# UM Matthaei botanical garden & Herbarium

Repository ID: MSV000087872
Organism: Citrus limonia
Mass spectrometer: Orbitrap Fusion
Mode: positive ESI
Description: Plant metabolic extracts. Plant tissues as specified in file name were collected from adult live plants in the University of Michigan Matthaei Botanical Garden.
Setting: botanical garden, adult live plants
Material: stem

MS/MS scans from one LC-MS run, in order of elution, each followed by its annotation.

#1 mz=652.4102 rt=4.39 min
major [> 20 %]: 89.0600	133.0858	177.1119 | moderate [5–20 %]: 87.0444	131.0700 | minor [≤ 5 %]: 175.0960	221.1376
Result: Tentative: HO-PEG14-OH (C28H58O15, [M+NH4]+), OCCOCCOCCOCCOCCOCCOCCOCCOCCOCCOCCOCCOCCOCCO, or a close isomer.
Fragment ions: 221.1376: C10H21O5+ | 177.1119: C8H17O4+ | 175.0960: C8H15O4+ | 133.0858: C6H13O3+ | 131.0700: C6H11O3+ | 89.0600: C4H9O2+ | 87.0444: C4H7O2+

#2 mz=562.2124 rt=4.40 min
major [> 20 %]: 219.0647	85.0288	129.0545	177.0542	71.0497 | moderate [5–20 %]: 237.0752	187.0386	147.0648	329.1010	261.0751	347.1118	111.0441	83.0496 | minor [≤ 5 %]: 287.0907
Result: Ion C24H36NO14+, likely [M+NH4]+ of C24H32O14; structure open. Class: Organooxygen compounds.
Fragment ions: 261.0751: C14H13O5+ | 237.0752: C12H13O5+ | 219.0647: C12H11O4+ | 187.0386: C11H7O3+ | 177.0542: C10H9O3+ | 147.0648: C6H11O4+ | 129.0545: C6H9O3+ | 111.0441: C6H7O2+ | 85.0288: C4H5O2+ | 83.0496: C5H7O+ | 71.0497: C4H7O+

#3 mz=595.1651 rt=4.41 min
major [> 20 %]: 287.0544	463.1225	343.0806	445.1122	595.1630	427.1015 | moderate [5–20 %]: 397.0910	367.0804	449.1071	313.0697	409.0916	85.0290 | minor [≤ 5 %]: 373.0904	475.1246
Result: The ion is C27H31O15+. Class: Flavonoids.
Fragment ions: 595.1630: C27H31O15+ (precursor) | 475.1246: C23H23O11+ | 463.1225: C22H23O11+ | 449.1071: C21H21O11+ | 445.1122: C22H21O10+ | 427.1015: C22H19O9+ | 397.0910: C21H17O8+ | 367.0804: C20H15O7+ | 343.0806: C18H15O7+ | 287.0544: C15H11O6+ | 85.0290: C4H5O2+

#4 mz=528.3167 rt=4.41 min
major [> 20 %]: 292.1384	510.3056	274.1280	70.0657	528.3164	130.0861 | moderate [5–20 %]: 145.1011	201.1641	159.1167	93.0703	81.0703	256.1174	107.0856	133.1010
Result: Best ion formula, uncertain: C27H46NO9+.
Fragment ions: 528.3164: C27H46NO9+ (precursor) | 510.3056: C27H44NO8+ (H2O lost) | 292.1384: C12H22NO7+ | 274.1280: C12H20NO6+ | 256.1174: C12H18NO5+ | 201.1641: C15H21+ | 159.1167: C12H15+ | 145.1011: C11H13+ | 133.1010: C10H13+ | 130.0861: C6H12NO2+ | 107.0856: C8H11+ | 93.0703: C7H9+ | 81.0703: C6H9+ | 70.0657: C4H8N+

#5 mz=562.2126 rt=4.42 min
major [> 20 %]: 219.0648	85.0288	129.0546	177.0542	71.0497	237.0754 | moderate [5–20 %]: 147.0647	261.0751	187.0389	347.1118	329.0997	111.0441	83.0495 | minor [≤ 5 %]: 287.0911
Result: Ion C24H36NO14+, likely [M+NH4]+ of C24H32O14; structure open. Class: Organooxygen compounds.
Fragment ions: 287.0911: C16H15O5+ | 261.0751: C14H13O5+ | 237.0754: C12H13O5+ | 219.0648: C12H11O4+ | 187.0389: C11H7O3+ | 177.0542: C10H9O3+ | 147.0647: C6H11O4+ | 129.0546: C6H9O3+ | 111.0441: C6H7O2+ | 85.0288: C4H5O2+ | 83.0495: C5H7O+ | 71.0497: C4H7O+

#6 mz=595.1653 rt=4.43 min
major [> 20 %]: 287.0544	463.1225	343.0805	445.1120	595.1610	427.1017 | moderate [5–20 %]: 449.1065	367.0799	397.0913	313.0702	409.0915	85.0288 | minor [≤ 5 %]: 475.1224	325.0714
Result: The ion is C27H31O15+. Class: Flavonoids.
Fragment ions: 595.1610: C27H31O15+ (precursor) | 475.1224: C23H23O11+ | 463.1225: C22H23O11+ | 445.1120: C22H21O10+ | 427.1017: C22H19O9+ | 397.0913: C21H17O8+ | 343.0805: C18H15O7+ | 325.0714: C18H13O6+ | 313.0702: C17H13O6+ | 287.0544: C15H11O6+ | 85.0288: C4H5O2+

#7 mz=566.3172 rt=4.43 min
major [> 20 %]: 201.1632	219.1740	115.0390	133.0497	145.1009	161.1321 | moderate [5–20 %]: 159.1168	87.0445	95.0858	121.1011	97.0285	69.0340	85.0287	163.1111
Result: Ion C26H48NO12+, likely [M+NH4]+ of C26H44O12; structure open.
Fragment ions: 219.1740: C15H23O+ | 201.1632: C15H21+ | 163.1111: C11H15O+ | 161.1321: C12H17+ | 159.1168: C12H15+ | 145.1009: C11H13+ | 133.0497: C5H9O4+ | 121.1011: C9H13+ | 115.0390: C5H7O3+ | 97.0285: C5H5O2+ | 95.0858: C7H11+ | 87.0445: C4H7O2+ | 85.0287: C4H5O2+ | 69.0340: C4H5O+

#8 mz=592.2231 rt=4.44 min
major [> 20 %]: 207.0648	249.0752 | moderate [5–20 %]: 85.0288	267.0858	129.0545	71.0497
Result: Ion C25H38NO15+, likely [M+NH4]+ of C25H34O15; structure open. Class: Benzofurans.
Fragment ions: 267.0858: C13H15O6+ | 249.0752: C13H13O5+ | 207.0648: C11H11O4+ | 129.0545: C6H9O3+ | 85.0288: C4H5O2+ | 71.0497: C4H7O+

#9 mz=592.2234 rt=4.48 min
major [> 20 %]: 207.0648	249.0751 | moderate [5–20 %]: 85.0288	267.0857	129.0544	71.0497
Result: Ion C25H38NO15+, likely [M+NH4]+ of C25H34O15; structure open.
Fragment ions: 267.0857: C13H15O6+ | 249.0751: C13H13O5+ | 207.0648: C11H11O4+ | 129.0544: C6H9O3+ | 85.0288: C4H5O2+ | 71.0497: C4H7O+

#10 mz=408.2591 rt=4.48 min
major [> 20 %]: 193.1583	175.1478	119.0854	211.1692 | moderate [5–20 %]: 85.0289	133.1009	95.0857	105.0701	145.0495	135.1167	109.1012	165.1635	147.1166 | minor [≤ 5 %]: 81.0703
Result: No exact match. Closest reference: Atractyloside A, CC(C)(OC1OC(CO)C(O)C(O)C1O)C1CCC(O)(CO)C2CC(=O)C(C)(O)C2C1 ([M+NH4]+ 466.2647), shifted by -58.0055 (-C2H2O2). (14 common, 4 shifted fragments) Ion C19H38NO8+, neutral C19H34O8. The scaffold is a hypothesis.
Fragment ions: 211.1692: C13H23O2+ | 193.1583: C13H21O+ | 175.1478: C13H19+ | 165.1635: C12H21+ | 147.1166: C11H15+ | 135.1167: C10H15+ | 133.1009: C10H13+ | 119.0854: C9H11+ | 109.1012: C8H13+ | 105.0701: C8H9+ | 95.0857: C7H11+ | 85.0289: C4H5O2+ | 81.0703: C6H9+

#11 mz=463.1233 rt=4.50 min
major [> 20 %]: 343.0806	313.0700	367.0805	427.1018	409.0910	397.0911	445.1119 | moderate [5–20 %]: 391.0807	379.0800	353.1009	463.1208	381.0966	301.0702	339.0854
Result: The ion is C22H23O11+. Class: Flavonoids.
Fragment ions: 463.1208: C22H23O11+ (precursor) | 445.1119: C22H21O10+ (H2O lost) | 427.1018: C22H19O9+ (2 H2O lost) | 409.0910: C22H17O8+ (3 H2O lost) | 397.0911: C21H17O8+ (CH6O3 lost) | 391.0807: C22H15O7+ (H8O4 lost) | 381.0966: C21H17O7+ (CH6O4 lost) | 367.0805: C20H15O7+ (C2H8O4 lost) | 343.0806: C18H15O7+ | 313.0700: C17H13O6+ | 301.0702: C16H13O6+

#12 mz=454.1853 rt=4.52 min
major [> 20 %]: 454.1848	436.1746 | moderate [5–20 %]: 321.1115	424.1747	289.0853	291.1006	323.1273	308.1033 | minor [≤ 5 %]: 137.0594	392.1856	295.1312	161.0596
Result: The ion is C25H28NO7+.
Fragment ions: 454.1848: C25H28NO7+ (precursor) | 436.1746: C25H26NO6+ (H2O lost) | 424.1747: C24H26NO6+ (CH2O lost) | 392.1856: C24H26NO4+ (CH2O3 lost) | 323.1273: C20H19O4+ | 321.1115: C20H17O4+ | 289.0853: C19H13O3+ | 137.0594: C8H9O2+

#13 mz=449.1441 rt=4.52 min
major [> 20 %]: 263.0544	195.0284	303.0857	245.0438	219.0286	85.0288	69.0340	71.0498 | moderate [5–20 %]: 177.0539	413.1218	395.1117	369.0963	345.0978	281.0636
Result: Ion C22H25O10+, likely [M+H]+ of C22H24O10; structure open. Class: Flavonoids.
Fragment ions: 395.1117: C22H19O7+ (3 H2O lost) | 369.0963: C20H17O7+ (C2H8O3 lost) | 345.0978: C18H17O7+ | 303.0857: C16H15O6+ | 263.0544: C13H11O6+ | 245.0438: C13H9O5+ | 219.0286: C11H7O5+ | 195.0284: C9H7O5+ | 177.0539: C10H9O3+ | 85.0288: C4H5O2+ | 71.0498: C4H7O+ | 69.0340: C4H5O+

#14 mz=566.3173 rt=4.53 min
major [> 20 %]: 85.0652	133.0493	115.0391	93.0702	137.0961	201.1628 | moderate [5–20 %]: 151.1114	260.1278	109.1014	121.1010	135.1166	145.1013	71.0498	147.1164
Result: Ion C26H48NO12+, likely [M+NH4]+ of C26H44O12; structure open.
Fragment ions: 260.1278: C15H18NO3+ | 151.1114: C10H15O+ | 147.1164: C11H15+ | 145.1013: C11H13+ | 137.0961: C9H13O+ | 135.1166: C10H15+ | 133.0493: C5H9O4+ | 121.1010: C9H13+ | 115.0391: C5H7O3+ | 109.1014: C8H13+ | 93.0702: C7H9+ | 85.0652: C5H9O+ | 71.0498: C4H7O+

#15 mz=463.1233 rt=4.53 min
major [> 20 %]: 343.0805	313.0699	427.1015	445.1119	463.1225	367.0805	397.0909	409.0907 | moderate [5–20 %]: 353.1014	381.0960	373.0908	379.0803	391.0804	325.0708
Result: The ion is C22H23O11+.
Fragment ions: 463.1225: C22H23O11+ (precursor) | 445.1119: C22H21O10+ (H2O lost) | 427.1015: C22H19O9+ (2 H2O lost) | 397.0909: C21H17O8+ (CH6O3 lost) | 391.0804: C22H15O7+ (H8O4 lost) | 381.0960: C21H17O7+ (CH6O4 lost) | 367.0805: C20H15O7+ (C2H8O4 lost) | 353.1014: C20H17O6+ | 343.0805: C18H15O7+ | 325.0708: C18H13O6+ | 313.0699: C17H13O6+

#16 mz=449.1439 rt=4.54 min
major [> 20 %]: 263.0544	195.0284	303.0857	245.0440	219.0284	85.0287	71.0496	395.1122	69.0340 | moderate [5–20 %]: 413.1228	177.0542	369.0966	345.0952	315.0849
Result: Ion C22H25O10+, likely [M+H]+ of C22H24O10; structure open. Class: Flavonoids.
Fragment ions: 413.1228: C22H21O8+ (2 H2O lost) | 395.1122: C22H19O7+ (3 H2O lost) | 369.0966: C20H17O7+ (C2H8O3 lost) | 303.0857: C16H15O6+ | 263.0544: C13H11O6+ | 245.0440: C13H9O5+ | 219.0284: C11H7O5+ | 195.0284: C9H7O5+ | 177.0542: C10H9O3+ | 85.0287: C4H5O2+ | 71.0496: C4H7O+ | 69.0340: C4H5O+

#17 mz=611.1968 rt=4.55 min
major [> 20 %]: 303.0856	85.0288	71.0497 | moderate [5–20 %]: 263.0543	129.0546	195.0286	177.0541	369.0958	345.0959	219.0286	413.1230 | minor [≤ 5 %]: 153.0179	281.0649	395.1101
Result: Neohesperidin, COc1ccc(C2CC(=O)c3c(O)cc(OC4OC(CO)C(O)C(O)C4OC4OC(C)C(O)C(O)C4O)cc3O2)cc1O or a close isomer (C28H34O15, [M+H]+). Class: Flavonoids.
Fragment ions: 413.1230: C22H21O8+ | 303.0856: C16H15O6+ | 281.0649: C13H13O7+ | 263.0543: C13H11O6+ | 219.0286: C11H7O5+ | 195.0286: C9H7O5+ | 177.0541: C10H9O3+ | 153.0179: C7H5O4+ | 129.0546: C6H9O3+ | 85.0288: C4H5O2+ | 71.0497: C4H7O+
Structure candidates for C28H34O15 [M+H]+, most likely first: Hesperidin, COc1ccc(C2CC(=O)c3c(O)cc(OC4OC(COC5OC(C)C(O)C(O)C5O)C(O)C(O)C4O)cc3O2)cc1O: 30% | Neohesperidin, COc1ccc(C2CC(=O)c3c(O)cc(OC4OC(CO)C(O)C(O)C4OC4OC(C)C(O)C(O)C4O)cc3O2)cc1O: 18% | Clematin, COc1cc(C2CC(=O)c3c(O)cc(OC4OC(COC5OC(C)C(O)C(O)C5O)C(O)C(O)C4O)cc3O2)ccc1O: 4% | none of these: 48%

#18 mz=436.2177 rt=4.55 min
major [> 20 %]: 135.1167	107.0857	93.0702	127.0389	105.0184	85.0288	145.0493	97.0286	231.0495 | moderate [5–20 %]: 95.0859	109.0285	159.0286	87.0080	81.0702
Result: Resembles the [M+NH4]+ spectrum of 2-(hydroxymethyl)-6-[4-(hydroxymethyl)-1-propan-2-ylcyclohex-3-en-1-yl]oxyoxane-3,4,5-triol (CC(C)C1(OC2OC(CO)C(O)C(O)C2O)CC=C(CO)CC1, m/z 350.2173); the precursor differs by +C3H2O3. (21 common, 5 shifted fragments) Formula C19H30O10, [M+NH4]+. The scaffold is a hypothesis.
Fragment ions: 231.0495: C9H11O7+ | 159.0286: C6H7O5+ | 145.0493: C6H9O4+ | 135.1167: C10H15+ | 127.0389: C6H7O3+ | 109.0285: C6H5O2+ | 107.0857: C8H11+ | 97.0286: C5H5O2+ | 95.0859: C7H11+ | 93.0702: C7H9+ | 85.0288: C4H5O2+ | 81.0702: C6H9+

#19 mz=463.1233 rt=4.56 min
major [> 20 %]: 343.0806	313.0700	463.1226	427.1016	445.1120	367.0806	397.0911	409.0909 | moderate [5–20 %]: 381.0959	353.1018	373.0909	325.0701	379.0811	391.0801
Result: The ion is C22H23O11+. Class: Flavonoids.
Fragment ions: 463.1226: C22H23O11+ (precursor) | 445.1120: C22H21O10+ (H2O lost) | 427.1016: C22H19O9+ (2 H2O lost) | 409.0909: C22H17O8+ (3 H2O lost) | 397.0911: C21H17O8+ (CH6O3 lost) | 379.0811: C21H15O7+ (CH8O4 lost) | 367.0806: C20H15O7+ (C2H8O4 lost) | 353.1018: C20H17O6+ | 343.0806: C18H15O7+ | 325.0701: C18H13O6+ | 313.0700: C17H13O6+

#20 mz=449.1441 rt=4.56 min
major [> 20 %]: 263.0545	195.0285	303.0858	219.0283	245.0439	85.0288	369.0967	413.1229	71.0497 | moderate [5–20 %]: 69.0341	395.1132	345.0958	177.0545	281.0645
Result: Ion C22H25O10+, likely [M+H]+ of C22H24O10; structure open.
Fragment ions: 413.1229: C22H21O8+ (2 H2O lost) | 395.1132: C22H19O7+ (3 H2O lost) | 369.0967: C20H17O7+ (C2H8O3 lost) | 303.0858: C16H15O6+ | 263.0545: C13H11O6+ | 245.0439: C13H9O5+ | 219.0283: C11H7O5+ | 195.0285: C9H7O5+ | 177.0545: C10H9O3+ | 85.0288: C4H5O2+ | 71.0497: C4H7O+ | 69.0341: C4H5O+

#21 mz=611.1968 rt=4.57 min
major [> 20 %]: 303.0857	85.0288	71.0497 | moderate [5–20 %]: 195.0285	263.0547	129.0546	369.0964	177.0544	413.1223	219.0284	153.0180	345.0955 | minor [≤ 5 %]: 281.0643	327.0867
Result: Neohesperidin, COc1ccc(C2CC(=O)c3c(O)cc(OC4OC(CO)C(O)C(O)C4OC4OC(C)C(O)C(O)C4O)cc3O2)cc1O or a close isomer (C28H34O15, [M+H]+). Class: Flavonoids.
Fragment ions: 413.1223: C22H21O8+ | 369.0964: C20H17O7+ | 303.0857: C16H15O6+ | 263.0547: C13H11O6+ | 219.0284: C11H7O5+ | 195.0285: C9H7O5+ | 177.0544: C10H9O3+ | 153.0180: C7H5O4+ | 129.0546: C6H9O3+ | 85.0288: C4H5O2+ | 71.0497: C4H7O+
Structure candidates for C28H34O15 [M+H]+, most likely first: Hesperidin, COc1ccc(C2CC(=O)c3c(O)cc(OC4OC(COC5OC(C)C(O)C(O)C5O)C(O)C(O)C4O)cc3O2)cc1O: 30% | Neohesperidin, COc1ccc(C2CC(=O)c3c(O)cc(OC4OC(CO)C(O)C(O)C4OC4OC(C)C(O)C(O)C4O)cc3O2)cc1O: 15% | none of these: 55%

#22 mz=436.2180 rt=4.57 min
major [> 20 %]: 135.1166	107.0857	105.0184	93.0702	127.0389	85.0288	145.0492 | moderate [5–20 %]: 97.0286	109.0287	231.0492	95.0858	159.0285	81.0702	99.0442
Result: Ion C19H34NO10+, likely [M+NH4]+ of C19H30O10; structure open.
Fragment ions: 231.0492: C9H11O7+ | 159.0285: C6H7O5+ | 145.0492: C6H9O4+ | 135.1166: C10H15+ | 127.0389: C6H7O3+ | 109.0287: C6H5O2+ | 107.0857: C8H11+ | 105.0184: C3H5O4+ | 99.0442: C5H7O2+ | 97.0286: C5H5O2+ | 95.0858: C7H11+ | 93.0702: C7H9+ | 85.0288: C4H5O2+ | 81.0702: C6H9+
Structure candidates for C19H30O10 [M+NH4]+, most likely first: CC(C)C1=CC(OC2OC(COC(=O)CC(=O)O)C(O)C(O)C2O)C(C)(O)CC1: 11% | CC(C)C1=C(OC2OC(COC(=O)CC(=O)O)C(O)C(O)C2O)CC(C)(O)CC1: 4% | none of these: 85%

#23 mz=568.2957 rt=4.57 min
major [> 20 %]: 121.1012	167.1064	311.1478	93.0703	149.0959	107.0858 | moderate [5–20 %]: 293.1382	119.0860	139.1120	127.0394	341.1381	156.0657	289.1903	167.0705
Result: Ion C25H46NO13+, likely [M+NH4]+ of C25H42O13; structure open.
Fragment ions: 293.1382: C16H21O5+ | 167.1064: C10H15O2+ | 167.0705: C9H11O3+ | 156.0657: C7H10NO3+ | 149.0959: C10H13O+ | 139.1120: C9H15O+ | 127.0394: C6H7O3+ | 121.1012: C9H13+ | 119.0860: C9H11+ | 107.0858: C8H11+ | 93.0703: C7H9+

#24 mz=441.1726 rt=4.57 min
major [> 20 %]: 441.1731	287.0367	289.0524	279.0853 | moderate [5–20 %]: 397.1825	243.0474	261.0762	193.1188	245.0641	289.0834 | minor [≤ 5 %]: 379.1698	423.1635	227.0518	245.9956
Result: Ion C19H30NaO10+, likely [M+Na]+ of C19H30O10; structure open.
Fragment ions: 441.1731: C19H30NaO10+ (precursor) | 397.1825: C18H30NaO8+ (CO2 lost) | 289.0524: C9H14NaO9+ | 287.0367: C9H12NaO9+ | 245.0641: C8H14NaO7+ | 243.0474: C8H12NaO7+

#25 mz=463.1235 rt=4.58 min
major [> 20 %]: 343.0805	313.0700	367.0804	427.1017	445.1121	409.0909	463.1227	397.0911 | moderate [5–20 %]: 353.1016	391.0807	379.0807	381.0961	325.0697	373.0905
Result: The ion is C22H23O11+. Class: Flavonoids.
Fragment ions: 463.1227: C22H23O11+ (precursor) | 445.1121: C22H21O10+ (H2O lost) | 427.1017: C22H19O9+ (2 H2O lost) | 409.0909: C22H17O8+ (3 H2O lost) | 397.0911: C21H17O8+ (CH6O3 lost) | 391.0807: C22H15O7+ (H8O4 lost) | 381.0961: C21H17O7+ (CH6O4 lost) | 379.0807: C21H15O7+ (CH8O4 lost) | 367.0804: C20H15O7+ (C2H8O4 lost) | 353.1016: C20H17O6+ | 343.0805: C18H15O7+ | 313.0700: C17H13O6+

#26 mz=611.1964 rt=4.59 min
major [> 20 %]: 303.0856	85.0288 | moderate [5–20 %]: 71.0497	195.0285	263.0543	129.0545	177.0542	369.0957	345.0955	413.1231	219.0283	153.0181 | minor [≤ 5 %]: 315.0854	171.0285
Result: Neohesperidin, COc1ccc(C2CC(=O)c3c(O)cc(OC4OC(CO)C(O)C(O)C4OC4OC(C)C(O)C(O)C4O)cc3O2)cc1O or a close isomer (C28H34O15, [M+H]+). Class: Flavonoids.
Fragment ions: 413.1231: C22H21O8+ | 303.0856: C16H15O6+ | 263.0543: C13H11O6+ | 219.0283: C11H7O5+ | 195.0285: C9H7O5+ | 177.0542: C10H9O3+ | 171.0285: C7H7O5+ | 153.0181: C7H5O4+ | 129.0545: C6H9O3+ | 85.0288: C4H5O2+ | 71.0497: C4H7O+
Structure candidates for C28H34O15 [M+H]+, most likely first: Hesperidin, COc1ccc(C2CC(=O)c3c(O)cc(OC4OC(COC5OC(C)C(O)C(O)C5O)C(O)C(O)C4O)cc3O2)cc1O: 30% | Neohesperidin, COc1ccc(C2CC(=O)c3c(O)cc(OC4OC(CO)C(O)C(O)C4OC4OC(C)C(O)C(O)C4O)cc3O2)cc1O: 18% | Clematin, COc1cc(C2CC(=O)c3c(O)cc(OC4OC(COC5OC(C)C(O)C(O)C5O)C(O)C(O)C4O)cc3O2)ccc1O: 4% | none of these: 48%

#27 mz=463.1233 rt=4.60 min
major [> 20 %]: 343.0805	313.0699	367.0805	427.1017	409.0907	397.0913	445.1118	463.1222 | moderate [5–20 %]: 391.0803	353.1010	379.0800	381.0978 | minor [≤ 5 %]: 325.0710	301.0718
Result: The ion is C22H23O11+.
Fragment ions: 463.1222: C22H23O11+ (precursor) | 427.1017: C22H19O9+ (2 H2O lost) | 397.0913: C21H17O8+ (CH6O3 lost) | 391.0803: C22H15O7+ (H8O4 lost) | 381.0978: C21H17O7+ (CH6O4 lost) | 367.0805: C20H15O7+ (C2H8O4 lost) | 343.0805: C18H15O7+ | 325.0710: C18H13O6+ | 301.0718: C16H13O6+

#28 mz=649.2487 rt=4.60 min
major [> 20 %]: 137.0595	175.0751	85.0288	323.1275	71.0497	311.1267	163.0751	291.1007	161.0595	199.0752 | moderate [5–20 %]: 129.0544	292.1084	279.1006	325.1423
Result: The ion is C32H41O14+.
Fragment ions: 323.1275: C20H19O4+ | 199.0752: C13H11O2+ | 175.0751: C11H11O2+ | 163.0751: C10H11O2+ | 161.0595: C10H9O2+ | 137.0595: C8H9O2+ | 129.0544: C6H9O3+ | 85.0288: C4H5O2+ | 71.0497: C4H7O+

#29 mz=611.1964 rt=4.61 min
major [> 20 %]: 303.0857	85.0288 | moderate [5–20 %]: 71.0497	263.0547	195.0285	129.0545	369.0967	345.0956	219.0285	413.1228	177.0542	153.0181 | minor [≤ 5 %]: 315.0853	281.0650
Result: Neohesperidin, COc1ccc(C2CC(=O)c3c(O)cc(OC4OC(CO)C(O)C(O)C4OC4OC(C)C(O)C(O)C4O)cc3O2)cc1O or a close isomer (C28H34O15, [M+H]+). Class: Flavonoids.
Fragment ions: 413.1228: C22H21O8+ | 369.0967: C20H17O7+ | 303.0857: C16H15O6+ | 281.0650: C13H13O7+ | 263.0547: C13H11O6+ | 219.0285: C11H7O5+ | 195.0285: C9H7O5+ | 177.0542: C10H9O3+ | 153.0181: C7H5O4+ | 129.0545: C6H9O3+ | 85.0288: C4H5O2+ | 71.0497: C4H7O+
Structure candidates for C28H34O15 [M+H]+, most likely first: Hesperidin, COc1ccc(C2CC(=O)c3c(O)cc(OC4OC(COC5OC(C)C(O)C(O)C5O)C(O)C(O)C4O)cc3O2)cc1O: 30% | Neohesperidin, COc1ccc(C2CC(=O)c3c(O)cc(OC4OC(CO)C(O)C(O)C4OC4OC(C)C(O)C(O)C4O)cc3O2)cc1O: 15% | none of these: 55%

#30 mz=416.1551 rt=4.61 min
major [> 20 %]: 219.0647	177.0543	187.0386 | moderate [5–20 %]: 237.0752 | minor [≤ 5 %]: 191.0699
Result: Ion C18H26NO10+, likely [M+NH4]+ of C18H22O10; structure open. Class: Organooxygen compounds.
Fragment ions: 237.0752: C12H13O5+ | 219.0647: C12H11O4+ | 191.0699: C11H11O3+ | 187.0386: C11H7O3+ | 177.0543: C10H9O3+
Structure candidates for C18H22O10 [M+NH4]+, most likely first: Picraquassioside A, COc1c(CCC(=O)O)c(OC2OC(CO)C(O)C(O)C2O)cc2occc12: 9% | COc1cc2occc2c(OC2OC(CO)C(O)C(O)C2O)c1CCC(=O)O: 5% | none of these: 86%

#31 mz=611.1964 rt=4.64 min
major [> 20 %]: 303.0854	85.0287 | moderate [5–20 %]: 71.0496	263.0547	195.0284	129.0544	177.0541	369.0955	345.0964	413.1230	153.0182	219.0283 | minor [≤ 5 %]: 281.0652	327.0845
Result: C28H34O15, seen as [M+H]+. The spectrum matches Neohesperidin, COc1ccc(C2CC(=O)c3c(O)cc(OC4OC(CO)C(O)C(O)C4OC4OC(C)C(O)C(O)C4O)cc3O2)cc1O (MSI level 2). Alternative with the same formula: Hesperidin (COc1ccc(C2CC(=O)c3c(O)cc(OC4OC(COC5OC(C)C(O)C(O)C5O)C(O)C(O)C4O)cc3O2)cc1O). (Phenylpropanoids and polyketides / Flavonoids).
Fragment ions: 413.1230: C22H21O8+ | 345.0964: C18H17O7+ | 281.0652: C13H13O7+ | 263.0547: C13H11O6+ | 219.0283: C11H7O5+ | 195.0284: C9H7O5+ | 177.0541: C10H9O3+ | 153.0182: C7H5O4+ | 129.0544: C6H9O3+ | 85.0287: C4H5O2+ | 71.0496: C4H7O+

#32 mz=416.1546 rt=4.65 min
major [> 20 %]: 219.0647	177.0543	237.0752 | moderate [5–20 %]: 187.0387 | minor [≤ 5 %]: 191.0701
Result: Ion C18H26NO10+, likely [M+NH4]+ of C18H22O10; structure open. Class: Organooxygen compounds.
Fragment ions: 237.0752: C12H13O5+ | 219.0647: C12H11O4+ | 187.0387: C11H7O3+ | 177.0543: C10H9O3+
Structure candidates for C18H22O10 [M+NH4]+, most likely first: Picraquassioside A, COc1c(CCC(=O)O)c(OC2OC(CO)C(O)C(O)C2O)cc2occc12: 9% | COc1cc2occc2c(OC2OC(CO)C(O)C(O)C2O)c1CCC(=O)O: 5% | none of these: 86%

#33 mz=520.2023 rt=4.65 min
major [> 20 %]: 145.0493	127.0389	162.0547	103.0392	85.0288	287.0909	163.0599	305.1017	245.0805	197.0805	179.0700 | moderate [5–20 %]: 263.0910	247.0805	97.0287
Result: The ion is C22H34NO13+. Class: Saccharolipids.
Fragment ions: 263.0910: C14H15O5+ | 247.0805: C10H15O7+ | 245.0805: C14H13O4+ | 197.0805: C10H13O4+ | 179.0700: C10H11O3+ | 163.0599: C6H11O5+ | 162.0547: C9H8NO2+ | 145.0493: C6H9O4+ | 127.0389: C6H7O3+ | 103.0392: C4H7O3+ | 97.0287: C5H5O2+ | 85.0288: C4H5O2+
